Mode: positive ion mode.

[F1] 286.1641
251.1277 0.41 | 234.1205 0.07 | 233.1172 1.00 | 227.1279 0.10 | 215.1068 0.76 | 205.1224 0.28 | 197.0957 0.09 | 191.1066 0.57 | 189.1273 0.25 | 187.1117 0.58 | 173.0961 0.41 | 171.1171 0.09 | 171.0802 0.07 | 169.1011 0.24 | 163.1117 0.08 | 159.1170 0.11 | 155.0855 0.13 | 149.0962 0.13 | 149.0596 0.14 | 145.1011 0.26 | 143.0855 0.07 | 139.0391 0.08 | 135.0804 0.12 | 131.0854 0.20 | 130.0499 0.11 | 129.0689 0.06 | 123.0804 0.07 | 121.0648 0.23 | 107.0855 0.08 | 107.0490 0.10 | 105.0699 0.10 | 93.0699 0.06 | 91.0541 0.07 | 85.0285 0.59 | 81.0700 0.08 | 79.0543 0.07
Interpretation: Lipid: CAR 7:2;O (C14H23NO5, [M+H]+). It comes off at 238 s.
Peak assignments: 251.1277: C14H19O4+ (loss of H2O + NH3); 233.1172: C14H17O3+ (loss of 2 H2O + NH3); 227.1279: C12H19O4+ (loss of C2H5NO); 215.1068: C14H15O2+ (loss of H9NO3); 205.1224: C13H17O2+ (loss of CH7NO3); 197.0957: C14H13O+ (loss of H11NO4); 191.1066: C12H15O2+ (loss of C2H9NO3); 189.1273: C13H17O+ (loss of CH7NO4); 187.1117: C13H15O+ (loss of CH9NO4); 173.0961: C12H13O+; 171.1171: C13H15+; 171.0802: C12H11O+; 169.1011: C13H13+; 163.1117: C11H15O+; 159.1170: C12H15+; 155.0855: C12H11+; 149.0962: C10H13O+; 149.0596: C9H9O2+; 145.1011: C11H13+; 143.0855: C11H11+; 139.0391: C7H7O3+; 135.0804: C9H11O+; 131.0854: C10H11+; 130.0499: C5H8NO3+; 129.0689: C10H9+; 123.0804: C8H11O+; 121.0648: C8H9O+; 107.0855: C8H11+; 107.0490: C7H7O+; 105.0699: C8H9+; 93.0699: C7H9+; 91.0541: C7H7+; 85.0285: C4H5O2+; 81.0700: C6H9+; 79.0543: C6H7+

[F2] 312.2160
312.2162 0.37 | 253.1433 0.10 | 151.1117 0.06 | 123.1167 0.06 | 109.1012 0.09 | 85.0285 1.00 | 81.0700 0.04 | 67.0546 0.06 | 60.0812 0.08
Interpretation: acylcarnitine; CAR 10:2; C17H29NO4; [M+H]+. It comes off at 239 s.
Peak assignments: 312.2162: C17H30NO4+ precursor; 253.1433: C14H21O4+ (loss of C3H9N); 151.1117: C10H15O+; 123.1167: C9H15+; 109.1012: C8H13+; 85.0285: C4H5O2+; 67.0546: C5H7+; 60.0812: C3H10N+

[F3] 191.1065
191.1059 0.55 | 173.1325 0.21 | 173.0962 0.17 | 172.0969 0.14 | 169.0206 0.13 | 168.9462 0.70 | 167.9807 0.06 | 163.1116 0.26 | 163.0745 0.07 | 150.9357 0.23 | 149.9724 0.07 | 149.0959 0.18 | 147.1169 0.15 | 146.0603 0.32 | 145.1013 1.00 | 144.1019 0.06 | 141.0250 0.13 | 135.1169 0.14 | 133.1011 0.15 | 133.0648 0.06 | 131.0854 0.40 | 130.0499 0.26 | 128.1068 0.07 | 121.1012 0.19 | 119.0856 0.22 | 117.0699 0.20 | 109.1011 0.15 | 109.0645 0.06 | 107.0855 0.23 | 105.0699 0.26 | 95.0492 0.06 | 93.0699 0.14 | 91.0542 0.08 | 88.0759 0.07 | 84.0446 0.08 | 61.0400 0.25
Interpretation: The ion is C12H15O2+. (p = 1.00). It comes off at 239 s.
Peak assignments: 191.1059: C12H15O2+ precursor; 173.0962: C12H13O+ (loss of H2O); 163.1116: C11H15O+ (loss of CO); 163.0745: C10H11O2+ (loss of C2H4); 149.0959: C10H13O+ (loss of C2H2O); 147.1169: C11H15+ (loss of CO2); 145.1013: C11H13+ (loss of CH2O2); 135.1169: C10H15+ (loss of C2O2); 133.1011: C10H13+ (loss of C2H2O2); 133.0648: C9H9O+ (loss of C3H6O); 131.0854: C10H11+ (loss of C2H4O2); 121.1012: C9H13+ (loss of C3H2O2); 119.0856: C9H11+ (loss of C3H4O2); 117.0699: C9H9+ (loss of C3H6O2); 109.1011: C8H13+ (loss of C4H2O2); 109.0645: C7H9O+ (loss of C5H6O); 107.0855: C8H11+ (loss of C4H4O2); 105.0699: C8H9+ (loss of C4H6O2); 95.0492: C6H7O+ (loss of C6H8O); 93.0699: C7H9+ (loss of C5H6O2); 91.0542: C7H7+

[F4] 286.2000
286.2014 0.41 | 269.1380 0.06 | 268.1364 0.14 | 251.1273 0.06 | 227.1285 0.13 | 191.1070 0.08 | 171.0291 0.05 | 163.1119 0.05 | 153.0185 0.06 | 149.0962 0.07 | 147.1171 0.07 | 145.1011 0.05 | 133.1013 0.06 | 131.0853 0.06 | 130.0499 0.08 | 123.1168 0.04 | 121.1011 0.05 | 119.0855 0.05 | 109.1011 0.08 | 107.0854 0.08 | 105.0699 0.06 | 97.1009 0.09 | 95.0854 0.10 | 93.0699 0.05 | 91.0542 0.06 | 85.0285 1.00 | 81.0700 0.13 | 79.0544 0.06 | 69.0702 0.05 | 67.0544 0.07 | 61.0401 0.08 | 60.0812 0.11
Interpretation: [M+H]+ of CAR 8:1, C15H27NO4 (rule-based lipid annotation). It comes off at 240 s.
Peak assignments: 286.2014: C15H28NO4+ precursor; 227.1285: C12H19O4+ (loss of C3H9N); 191.1070: C12H15O2+ (loss of C3H13NO2); 149.0962: C10H13O+; 147.1171: C11H15+; 145.1011: C11H13+; 133.1013: C10H13+; 131.0853: C10H11+; 130.0499: C5H8NO3+; 123.1168: C9H15+; 121.1011: C9H13+; 119.0855: C9H11+; 109.1011: C8H13+; 107.0854: C8H11+; 105.0699: C8H9+; 97.1009: C7H13+; 95.0854: C7H11+; 93.0699: C7H9+; 91.0542: C7H7+; 85.0285: C4H5O2+; 81.0700: C6H9+; 79.0544: C6H7+; 69.0702: C5H9+; 67.0544: C5H7+; 60.0812: C3H10N+

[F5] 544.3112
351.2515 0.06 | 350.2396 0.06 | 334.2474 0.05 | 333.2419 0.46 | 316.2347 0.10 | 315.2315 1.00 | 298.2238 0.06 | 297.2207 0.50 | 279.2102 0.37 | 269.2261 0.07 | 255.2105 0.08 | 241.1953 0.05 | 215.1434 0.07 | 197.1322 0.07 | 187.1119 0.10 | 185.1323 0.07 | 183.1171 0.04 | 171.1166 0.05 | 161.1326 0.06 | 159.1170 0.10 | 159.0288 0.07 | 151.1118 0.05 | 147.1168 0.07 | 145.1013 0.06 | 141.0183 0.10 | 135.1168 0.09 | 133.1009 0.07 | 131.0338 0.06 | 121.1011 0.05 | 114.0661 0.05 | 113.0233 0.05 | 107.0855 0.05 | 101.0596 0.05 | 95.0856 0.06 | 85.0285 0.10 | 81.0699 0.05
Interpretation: Ion C27H46NO10+, likely [M+NH4]+ of C27H42O10; structure open. (p = 0.94). It comes off at 241 s.
Peak assignments: 351.2515: C21H35O4+; 333.2419: C21H33O3+; 315.2315: C21H31O2+; 297.2207: C21H29O+; 279.2102: C21H27+; 269.2261: C20H29+; 255.2105: C19H27+; 241.1953: C18H25+; 215.1434: C15H19O+; 197.1322: C15H17+; 187.1119: C13H15O+; 185.1323: C14H17+; 183.1171: C14H15+; 171.1166: C13H15+; 161.1326: C12H17+; 159.1170: C12H15+; 159.0288: C6H7O5+; 151.1118: C10H15O+; 147.1168: C11H15+; 145.1013: C11H13+; 141.0183: C6H5O4+; 135.1168: C10H15+; 133.1009: C10H13+; 131.0338: C5H7O4+; 121.1011: C9H13+; 113.0233: C5H5O3+; 107.0855: C8H11+; 101.0596: C5H9O2+; 95.0856: C7H11+; 85.0285: C4H5O2+; 81.0699: C6H9+

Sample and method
Species: Homo sapiens
MS platform: Q Exactive
Preparation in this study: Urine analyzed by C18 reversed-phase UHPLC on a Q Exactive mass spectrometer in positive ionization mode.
Method: C18 RP-UHPLC positive mode, Q Exactive
Clinical group: healthy
Material: urine
Dataset: SEED Grants - - Urine
